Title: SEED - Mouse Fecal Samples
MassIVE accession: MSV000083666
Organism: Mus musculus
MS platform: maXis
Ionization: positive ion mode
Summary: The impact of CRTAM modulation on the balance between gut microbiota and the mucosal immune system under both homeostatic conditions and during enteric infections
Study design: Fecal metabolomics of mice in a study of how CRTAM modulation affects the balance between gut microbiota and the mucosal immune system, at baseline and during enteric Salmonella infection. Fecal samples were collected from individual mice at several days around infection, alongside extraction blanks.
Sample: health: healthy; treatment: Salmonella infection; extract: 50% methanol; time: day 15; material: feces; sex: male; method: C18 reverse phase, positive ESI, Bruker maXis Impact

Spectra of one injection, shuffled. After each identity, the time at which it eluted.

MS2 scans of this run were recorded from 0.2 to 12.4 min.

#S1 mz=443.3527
95.0867 / 41% C7H11+
105.0702 / 18% C8H9+
107.0868 / 43% C8H11+
109.1023 / 32% C8H13+
119.0859 / 37% C9H11+
121.1012 / 56% C9H13+
123.1159 / 14%
133.1018 / 56% C10H13+
135.1177 / 26% C10H15+
145.1014 / 22% C11H13+
147.1175 / 53% C11H15+
149.0968 / 14% C10H13O+
149.1336 / 63% C11H17+
150.1377 / 14%
159.1162 / 23%
161.1342 / 40% C12H17+
163.1487 / 16% C12H19+
165.0909 / 32%
173.1320 / 28%
175.1138 / 15% C12H15O+
175.1484 / 37% C13H19+
177.1650 / 72% C13H21+
187.1479 / 24% C14H19+
189.1652 / 74% C14H21+
190.1676 / 13%
201.1650 / 15% C15H21+
203.1810 / 40% C15H23+
213.1646 / 18% C16H21+
215.1794 / 14% C16H23+
217.1587 / 14% C15H21O+
231.1756 / 27% C16H23O+
249.1853 / 100% C16H25O2+
250.1885 / 23%
407.3296 / 20%
425.3434 / 31% C29H45O2+ (loss of H2O)
426.3405 / 17%
Result: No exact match. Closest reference: Soyaspongenol C, CC1(C)C=CC2(C)CCC3(C)C(=CCC4C5(C)CCC(O)C(C)(CO)C5CCC43C)C2C1 ([M+H]+ 441.3727), shifted by +1.9793 (+O -CH2). Ion C29H47O3+, neutral C29H46O3. The scaffold is a hypothesis. Retention time: 6.46 min.

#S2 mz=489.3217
95.0854 / 23% C7H11+
107.0864 / 30% C8H11+
119.0855 / 38% C9H11+
121.1016 / 33% C9H13+
133.1023 / 31% C10H13+
145.1015 / 42% C11H13+
147.1166 / 46% C11H15+
153.0915 / 34% C9H13O2+
157.1015 / 29% C12H13+
159.1182 / 56% C12H15+
161.1342 / 60% C12H17+
163.1476 / 54%
171.1164 / 52%
173.1332 / 95% C13H17+
175.1491 / 83% C13H19+
176.1512 / 22%
177.1656 / 23% C13H21+
185.1332 / 37% C14H17+
187.1485 / 100% C14H19+
189.1660 / 42% C14H21+
191.1431 / 31% C13H19O+
193.1230 / 24% C12H17O2+
199.1483 / 39% C15H19+
201.1637 / 33% C15H21+
203.1455 / 28% C14H19O+
207.1370 / 23%
217.1589 / 33% C15H21O+
221.1543 / 34% C14H21O2+
233.1547 / 70% C15H21O2+
245.1536 / 27% C16H21O2+
259.1723 / 27% C17H23O2+
275.1670 / 22% C17H23O3+
407.2964 / 61% C28H39O2+ (loss of CH6O4)
425.3050 / 40% C28H41O3+ (loss of CH2O2 + H2O)
435.2923 / 29% C29H39O3+ (loss of 3 H2O)
453.2990 / 55%
Result: Ion C29H45O6+, likely [M+H]+ of C29H44O6; structure open. Confidence 0.79. Retention time: 5.33 min.
Possible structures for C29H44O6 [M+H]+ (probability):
- 0.16 CC1(C)CCC2(C(=O)O)CCC3=C(CCC4C3(C)CCC3C4(C)CC(O)C(O)C3(C)C(=O)O)C2C1
- 0.84 something else

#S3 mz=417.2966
83.0877 / 4%
88.0410 / 3%
97.1038 / 7%
98.0603 / 3%
106.0506 / 66% C3H8NO3+
109.1031 / 5%
111.0837 / 6%
111.1192 / 5%
116.0348 / 24% C4H6NO3+
119.0865 / 4% C9H11+
121.1015 / 6% C9H13+
123.0438 / 5% C7H7O2+
123.1139 / 3%
133.0666 / 10% C9H9O+
135.1169 / 7% C10H15+
136.1157 / 5%
137.1340 / 5% C10H17+
145.0611 / 100% C5H9N2O3+
146.0617 / 10%
163.0724 / 14% C5H11N2O4+
163.1483 / 5% C12H19+
177.1662 / 5%
196.1681 / 4%
219.2106 / 14% C16H27+
220.2168 / 3%
237.2223 / 49% C16H29O+
238.2257 / 7%
238.2556 / 5% C16H32N+
266.2475 / 24% C17H32NO+
267.2514 / 10%
289.2159 / 3%
294.2407 / 6%
312.2552 / 7% C18H34NO3+
323.2365 / 4%
381.2816 / 3%
389.1864 / 3%
Result: Ion C21H41N2O6+, likely [M+H]+ of C21H40N2O6; structure open. Confidence 0.95. Retention time: 6.19 min.
Possible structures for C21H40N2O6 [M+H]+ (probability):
- 0.18 CCCCCCCCCCCCCC(O)CC(=O)NCC(=O)NC(CO)C(=O)O (in silico)
- 0.04 CC(C)CCCCCCCCCCC(O)CC(=O)NCC(=O)NC(CO)C(=O)O (in silico)
- 0.78 something else

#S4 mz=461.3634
95.0867 / 35% C7H11+
97.0652 / 25% C6H9O+
107.0861 / 36% C8H11+
109.1016 / 47% C8H13+
119.0872 / 38% C9H11+
121.1024 / 50% C9H13+
131.0855 / 26% C10H11+
133.1025 / 48% C10H13+
135.1177 / 34% C10H15+
145.1020 / 39% C11H13+
147.1184 / 72% C11H15+
149.0973 / 27% C10H13O+
149.1328 / 31% C11H17+
157.1019 / 35% C12H13+
159.1177 / 94% C12H15+
161.1326 / 74% C12H17+
163.1492 / 29% C12H19+
171.1176 / 32% C13H15+
173.1330 / 83% C13H17+
175.1487 / 82% C13H19+
177.1647 / 100% C13H21+
185.1333 / 36% C14H17+
187.1486 / 40% C14H19+
189.1640 / 97% C14H21+
193.1602 / 35% C13H21O+
199.1490 / 39% C15H19+
201.1649 / 43% C15H21+
213.1642 / 42% C16H21+
217.1589 / 38% C15H21O+
227.1809 / 32% C17H23+
231.1738 / 38%
367.3018 / 75% C26H39O+ (loss of C3H10O3)
368.3026 / 33%
407.3323 / 36% C29H43O+ (loss of 3 H2O)
425.3420 / 47% C29H45O2+ (loss of 2 H2O)
443.3525 / 24% C29H47O3+ (loss of H2O)
Result: Ion C29H49O4+, likely [M+H]+ of C29H48O4; structure open. Confidence 0.77. Retention time: 6.30 min.

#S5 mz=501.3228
107.0866 / 29% C8H11+
109.1019 / 22% C8H13+
119.0859 / 29% C9H11+
121.1025 / 24% C9H13+
131.0866 / 23% C10H11+
133.1021 / 32% C10H13+
135.1182 / 32% C10H15+
145.1026 / 32% C11H13+
147.1171 / 24% C11H15+
149.0967 / 65% C10H13O+
157.1023 / 26% C12H13+
159.1171 / 94% C12H15+
161.1336 / 56% C12H17+
171.1183 / 27% C13H15+
173.1340 / 50% C13H17+
175.1484 / 100% C13H19+
185.1326 / 92% C14H17+
187.1490 / 50% C14H19+
189.1299 / 26% C13H17O+
189.1636 / 25% C14H21+
199.1479 / 44% C15H19+
201.1640 / 21% C15H21+
203.1427 / 45% C14H19O+
221.1544 / 33% C14H21O2+
231.1386 / 53% C15H19O2+
233.1526 / 49%
245.1538 / 22% C16H21O2+
247.1698 / 22% C16H23O2+
355.2268 / 25% C23H31O3+
419.2969 / 37% C29H39O2+ (loss of CH6O4)
437.3022 / 54%
438.3037 / 24%
455.3177 / 34% C29H43O4+ (loss of CH2O2)
456.3173 / 23%
465.3002 / 49% C30H41O4+ (loss of 2 H2O)
483.3087 / 44%
Result: The ion is C30H45O6+. Confidence 1.00. Retention time: 5.58 min.

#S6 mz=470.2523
81.0704 / 3%
88.0410 / 6% C3H6NO2+
95.0857 / 6% C7H11+
97.1036 / 3%
98.9848 / 10% H4O4P+
106.0509 / 3%
109.1030 / 4%
111.0843 / 3%
119.0859 / 3%
121.1070 / 2%
123.1169 / 3%
133.1016 / 3%
145.1023 / 4%
149.0952 / 3%
149.1326 / 3%
155.0114 / 20% C3H8O5P+
159.1137 / 4%
161.1336 / 4%
173.0209 / 6% C3H10O6P+
173.1328 / 5% C13H17+
175.1532 / 4%
187.1482 / 8% C14H19+
189.1292 / 4%
201.1283 / 2%
211.2066 / 7% C14H27O+
215.1805 / 2%
217.1940 / 2%
229.2123 / 2%
285.2430 / 100% C17H33O3+
286.2486 / 24%
298.2361 / 13%
299.2416 / 5%
365.2052 / 4%
437.3168 / 2%
453.3131 / 2%
468.3255 / 3%
Result: The ion is C20H41NO9P+. Confidence 0.99. Retention time: 5.71 min.

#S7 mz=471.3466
95.0865 / 79% C7H11+
105.0707 / 30% C8H9+
107.0862 / 63% C8H11+
109.1019 / 62% C8H13+
119.0863 / 59% C9H11+
121.1014 / 69% C9H13+
123.1174 / 40% C9H15+
133.1020 / 74% C10H13+
135.1177 / 68% C10H15+
145.1017 / 60% C11H13+
147.1179 / 82% C11H15+
149.1335 / 64% C11H17+
159.1177 / 73% C12H15+
161.1337 / 100% C12H17+
163.1493 / 80% C12H19+
171.1173 / 40% C13H15+
173.1324 / 72% C13H17+
175.1483 / 68% C13H19+
177.1644 / 47% C13H21+
185.1324 / 48% C14H17+
187.1491 / 59% C14H19+
189.1652 / 50% C14H21+
191.1808 / 30% C14H23+
199.1496 / 37% C15H19+
201.1631 / 48%
203.1791 / 78%
217.1597 / 26% C15H21O+
219.1394 / 35% C14H19O2+
221.1906 / 34% C15H25O+
233.1531 / 50%
245.1549 / 34% C16H21O2+
259.1697 / 44% C17H23O2+
277.1797 / 28% C17H25O3+
435.3239 / 30%
453.3383 / 61% C30H45O3+ (loss of H2O)
454.3406 / 30%
Result: The ion is C30H47O4+. Confidence 0.97. Retention time: 5.56 min.
Possible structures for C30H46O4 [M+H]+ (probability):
- 0.20 C=C(C)C1CCC2(C(=O)O)CCC3(C)C(CCC4C5(C)CCC(=O)C(C)(C)C5C(O)CC43C)C12
- 0.03 Zizyberanalic acid, C=C(C)C1CCC2(C(=O)O)CCC3(C)C(CCC4C5(C)C(C=O)C(O)C(C)(C)C5CCC43C)C12
- 0.77 something else

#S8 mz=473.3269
105.0715 / 22% C8H9+
107.0862 / 19% C8H11+
109.1021 / 18% C8H13+
111.0815 / 20% C7H11O+
119.0865 / 23% C9H11+
121.1022 / 53% C9H13+
133.1019 / 32% C10H13+
135.1187 / 25% C10H15+
145.1022 / 33% C11H13+
147.1171 / 33% C11H15+
149.0956 / 14%
149.1332 / 37% C11H17+
159.1171 / 24% C12H15+
161.1333 / 44% C12H17+
163.1473 / 13%
173.1329 / 55% C13H17+
175.1489 / 93% C13H19+
177.1290 / 13% C12H17O+
177.1646 / 100% C13H21+
187.1482 / 50% C14H19+
189.1640 / 64% C14H21+
191.1429 / 48% C13H19O+
193.1593 / 59% C13H21O+
201.1314 / 12%
203.1416 / 12%
203.1786 / 19%
205.1588 / 26% C14H21O+
215.1447 / 26% C15H19O+
215.1803 / 14% C16H23+
219.1388 / 20% C14H19O2+
233.1547 / 34% C15H21O2+
381.3175 / 15%
391.2982 / 30%
409.3120 / 61% C28H41O2+ (loss of CH2O2 + H2O)
410.3155 / 21%
425.3063 / 20%
Result: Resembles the [M+H]+ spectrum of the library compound (C=C(C)C1CCC2(C(=O)O)CCC3(C)C(CCC4C5(C)CCC(=O)C(C)(C)C5C(O)CC43C)C12, m/z 471.3469); the precursor differs by +O -CH2. Formula C29H44O5, [M+H]+. Treat the relationship as a lead only. Retention time: 6.27 min.

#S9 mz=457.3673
95.0869 / 62% C7H11+
105.0705 / 34% C8H9+
107.0863 / 62% C8H11+
109.1011 / 56% C8H13+
119.0866 / 71% C9H11+
121.1019 / 65% C9H13+
131.0859 / 34% C10H11+
133.1018 / 74% C10H13+
135.1175 / 77% C10H15+
145.1018 / 68% C11H13+
147.1187 / 85% C11H15+
149.1335 / 83% C11H17+
159.1175 / 100% C12H15+
161.1325 / 83% C12H17+
163.1490 / 42% C12H19+
173.1338 / 66% C13H17+
175.1489 / 92% C13H19+
177.1645 / 74% C13H21+
187.1482 / 67% C14H19+
189.1644 / 98% C14H21+
191.1792 / 29% C14H23+
199.1488 / 24% C15H19+
201.1648 / 93% C15H21+
203.1800 / 56% C15H23+
205.1591 / 58% C14H21O+
207.1760 / 26% C14H23O+
213.1639 / 32% C16H21+
215.1802 / 75% C16H23+
217.1615 / 25% C15H21O+
219.1758 / 47% C15H23O+
227.1785 / 27%
233.1910 / 35% C16H25O+
415.2822 / 56%
421.3470 / 34%
422.3493 / 26%
455.3529 / 53%
Result: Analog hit: Soyaspongenol C | CC1(C)C=CC2(C)CCC3(C)C(=CCC4C5(C)CCC(O)C(C)(CO)C5CCC43C)C2C1 | [M+H]+ | delta +15.9949 | +O. Ion C30H49O3+, neutral C30H48O3. Suggests an extra oxygen (hydroxylated or oxidized form). The link is tentative. Retention time: 5.87 min.

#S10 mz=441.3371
71.0863 / 3%
81.0714 / 3%
85.1017 / 3%
95.0859 / 12% C7H11+
107.0852 / 6% C8H11+
109.1027 / 8% C8H13+
119.0864 / 7% C9H11+
121.1019 / 7% C9H13+
123.1173 / 6% C9H15+
133.1032 / 6%
135.1180 / 9% C10H15+
137.1342 / 3%
145.1015 / 8% C11H13+
147.1170 / 8% C11H15+
149.1325 / 6% C11H17+
159.1174 / 8% C12H15+
161.1333 / 6% C12H17+
163.1473 / 5%
173.1334 / 5% C13H17+
175.1487 / 9% C13H19+
177.1666 / 7%
185.1324 / 3%
187.1490 / 6% C14H19+
189.1653 / 11% C14H21+
191.1773 / 3%
201.1642 / 10% C15H21+
203.1802 / 9% C15H23+
215.1805 / 8% C16H23+
219.1786 / 3%
243.2335 / 7% C15H31O2+
268.2642 / 7%
299.2593 / 100% C18H35O3+
300.2621 / 17%
301.2663 / 3%
421.3516 / 3%
439.3560 / 3%
Result: The ion is C29H45O3+. Confidence 0.99. Retention time: 5.88 min.
